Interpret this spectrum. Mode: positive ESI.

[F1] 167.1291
(125.082 100) C5H9N4+ loss of C3H6,
(125.090 83),
(124.087 43) C6H10N3+ loss of C2H5N,
(126.102 23) C6H12N3+ loss of C2H3N,
(83.061 17) C4H7N2+ loss of C4H8N2,
(126.066 10),
(167.129 9) C8H15N4+ (precursor),
(109.076 9) C6H9N2+ loss of C2H6N2,
(85.077 8) C4H9N2+ loss of C4H6N2,
(81.045 8) C4H5N2+ loss of C4H10N2,
(84.056 7) C3H6N3+ loss of C5H9N,
(126.094 6),
(150.103 5) C8H12N3+ loss of NH3,
(127.050 5),
(59.061 5) C2H7N2+,
(84.064 4),
(98.072 4),
(84.081 3),
(126.087 3),
(70.066 3),
(121.051 3),
(122.071 3),
(135.079 3),
(85.040 3),
(97.076 3),
(127.087 3),
(99.092 2),
(58.066 2)
Annotation: The ion is C8H15N4+. RT = 1444 s

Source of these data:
Organisms in the study include: Maribacter ulvicola strain DSM 15366, Algoriphagus sp. PR1, Zobellia uliginosa, Labrenzia sp. 011
Medium: marine broth
Extract: SPE with methanol steps (20, 50, 100%)
Study: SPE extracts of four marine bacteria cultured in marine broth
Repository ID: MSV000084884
